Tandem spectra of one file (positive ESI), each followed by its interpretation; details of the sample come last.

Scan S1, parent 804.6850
184.073 (100, C5H15NO4P+), 804.681 (8, C46H95NO7P+ precursor), 86.096 (1), 104.107 (1)
Best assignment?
Likely formula C46H94NO7P ([M+H]+, ion C46H95NO7P+). Class: Glycerophospholipids.

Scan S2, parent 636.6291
264.267 (100, C18H34N+), 618.617 (26, C41H80NO2+ (loss of H2O)), 250.253 (14, C17H32N+), 282.277 (11, C18H36NO+), 600.609 (9, C41H78NO+ (loss of 2 H2O)), 252.268 (6, C17H34N+), 481.729 (5), 358.662 (5), 456.234 (5), 145.951 (4), 200.871 (4)
Best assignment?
Level 3: Cer 18:1;O2/23:0 | C41H81NO3 | [M+H]+.

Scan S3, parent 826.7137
264.268 (100, C18H34N+), 278.284 (44, C19H36N+), 646.648 (44, C43H84NO2+), 345.102 (33), 696.558 (30), 661.400 (28), 58.943 (23)
Identity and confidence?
hexosylceramide; HexCer 43:1;O2; C49H95NO8; [M+H]+.

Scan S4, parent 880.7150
184.073 (100, C5H15NO4P+), 431.160 (9), 167.166 (8), 407.703 (8), 233.795 (7), 153.821 (7), 228.776 (7), 80.913 (7), 90.078 (6)
Annotation?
ether phosphatidylcholine; PC O-44:4; C52H98NO7P; [M+H]+.

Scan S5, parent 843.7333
184.073 (100, C5H15NO4P+), 238.024 (3), 86.884 (2), 98.854 (2), 107.071 (2), 100.876 (2)
Which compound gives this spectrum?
Fragments are those of a sphingomyelin. Mass fits SM 44:1;O2, C49H99N2O6P, as [M+H]+.

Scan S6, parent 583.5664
313.273 (100, C19H37O3+), 71.086 (22, C5H11+), 57.070 (22, C4H9+), 565.555 (21, C37H73O3+ (loss of H2O)), 85.101 (13, C6H13+), 57.034 (8, C3H5O+), 486.231 (5), 257.249 (5), 263.769 (4), 53.049 (4), 66.900 (3)
Annotation?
Ion formula C37H75O4+; adduct and structure open. Class: Glycerolipids.

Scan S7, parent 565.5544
565.555 (100, C37H73O3+ precursor), 85.101 (88, C6H13+), 57.070 (52, C4H9+), 298.682 (52), 158.017 (47), 71.086 (43, C5H11+), 53.919 (34)
Which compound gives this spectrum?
Ion formula C37H73O3+; adduct and structure open. This ion alone may not settle the call.

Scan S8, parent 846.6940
184.073 (100, C5H15NO4P+), 846.690 (8, C48H97NO8P+ precursor), 185.076 (3), 86.096 (1)
Identity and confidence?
Lipid PC 40:0 (C48H96NO8P, [M+H]+); chains and positions are not fixed.

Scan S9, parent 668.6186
633.581 (100, C41H77O4+ (loss of H2O + NH3)), 313.272 (85, C19H37O3+), 395.349 (64, C25H47O3+), 341.304 (23, C21H41O3+), 285.240 (13, C17H33O3+), 367.320 (10, C23H43O3+), 412.361 (10), 267.801 (9), 666.367 (9), 321.001 (8), 131.130 (8), 83.010 (7)
Identity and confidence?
Head-group and chain ions give diacylglycerol: DG 16:0_22:1, C41H78O5, [M+NH4]+. Double-bond positions are not determined.

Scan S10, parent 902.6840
717.674 (100, C47H89O4+), 265.126 (18), 435.283 (16), 64.911 (16), 338.846 (15), 257.127 (15), 70.050 (15)
Which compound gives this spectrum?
[M+H]+ of PS 44:1, C50H96NO10P (rule-based lipid annotation). Only the total of carbons and double bonds is known.

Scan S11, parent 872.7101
184.073 (100, C5H15NO4P+), 872.707 (9, C50H99NO8P+ precursor), 86.096 (1)
Which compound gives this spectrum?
Likely formula C50H98NO8P ([M+H]+, ion C50H99NO8P+). Class: Glycerophospholipids.

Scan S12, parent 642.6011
607.565 (100, C39H75O4+ (loss of H2O + NH3)), 341.304 (65, C21H41O3+), 313.273 (63, C19H37O3+), 369.335 (56, C23H45O3+), 59.061 (32), 57.070 (6, C4H9+), 97.101 (5, C7H13+), 95.085 (5, C7H11+), 71.086 (5, C5H11+), 229.939 (4), 542.533 (4), 91.858 (4), 83.085 (4), 604.549 (4), 85.882 (4), 80.924 (3)
Annotation?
[M+NH4]+ of DG 36:0, C39H76O5 (rule-based lipid annotation). Only the total of carbons and double bonds is known.

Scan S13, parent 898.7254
184.073 (100, C5H15NO4P+), 898.719 (7, C52H101NO8P+ precursor), 637.929 (4), 511.919 (4), 423.190 (3), 90.976 (3), 95.956 (3), 75.041 (3)
What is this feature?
[M+H]+ of PC 44:2, C52H100NO8P (rule-based lipid annotation). Only the total of carbons and double bonds is known.

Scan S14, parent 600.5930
313.273 (100, C19H37O3+), 565.554 (40, C37H73O3+ (loss of H2O + NH3)), 71.085 (13, C5H11+), 57.070 (10, C4H9+), 85.101 (10, C6H13+), 57.034 (7, C3H5O+), 75.044 (6, C3H7O2+), 239.236 (3), 99.117 (2), 95.085 (2), 257.247 (2), 97.101 (1), 83.085 (1), 113.132 (1), 109.101 (1), 81.070 (1)
Best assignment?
Likely formula C37H74O4 ([M+NH4]+, ion C37H78NO4+). Class: Glycerolipids.

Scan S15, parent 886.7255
184.073 (100, C5H15NO4P+), 424.227 (11), 252.037 (11), 198.086 (11), 402.078 (10), 127.857 (9), 101.966 (9), 126.895 (8)
Identity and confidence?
Lipid: PC 43:1 (C51H100NO8P, [M+H]+).

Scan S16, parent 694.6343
659.593 (100, C43H79O4+ (loss of H2O + NH3)), 339.288 (78, C21H39O3+), 395.350 (60, C25H47O3+), 476.989 (34), 216.193 (33), 313.271 (32), 502.806 (32), 473.036 (31), 518.157 (30), 411.402 (29), 201.025 (26)
What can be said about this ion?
[M+NH4]+ of DG 40:2, C43H80O5 (rule-based lipid annotation).

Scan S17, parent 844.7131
184.073 (100, C5H15NO4P+), 844.715 (7, C49H99NO7P+ precursor), 185.076 (4), 86.096 (2), 518.298 (2), 761.345 (2), 110.912 (2), 420.743 (2), 322.679 (2), 381.274 (2), 145.984 (2), 135.025 (1)
What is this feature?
[M+H]+ of PC O-41:1, C49H98NO7P (rule-based lipid annotation). Only the total of carbons and double bonds is known.

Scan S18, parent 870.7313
184.073 (100, C5H15NO4P+), 542.678 (7), 587.831 (7), 255.841 (7), 177.191 (7), 156.036 (6), 71.911 (6), 214.949 (6), 222.999 (6, C6H8O7P+)
What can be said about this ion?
Best ion formula, uncertain: C51H101NO7P+. Class: Glycerophospholipids.

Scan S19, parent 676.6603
264.267 (100, C18H34N+), 382.865 (73), 292.299 (70, C20H38N+), 658.643 (36), 284.887 (25), 640.629 (16), 310.311 (14, C20H40NO+), 251.179 (9), 372.701 (9)
Annotation?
Lipid Cer 44:2;O2 (C44H85NO3, [M+H]+); chains and positions are not fixed.

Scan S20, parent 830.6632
184.073 (100, C5H15NO4P+), 689.641 (86, C45H85O4+), 654.810 (7), 497.740 (6), 325.076 (5), 145.039 (5), 286.737 (5), 199.935 (5), 305.364 (4), 64.973 (4)
Annotation?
Ion formula C47H93NO8P+; adduct and structure open. Class: Glycerophospholipids.

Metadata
Species: Homo sapiens
Acquired on: Thermo Q Exactive Orbitrap
Sample: strain: CWR22res; extract: butanol-methanol 1:1; material: prostate cancer cells; genotype: empty vector control; chromatography: Reversed phase; Acquity CSH C18 (100 x 2.1mm, 1.7um); condition: CWR22res_EV
Project: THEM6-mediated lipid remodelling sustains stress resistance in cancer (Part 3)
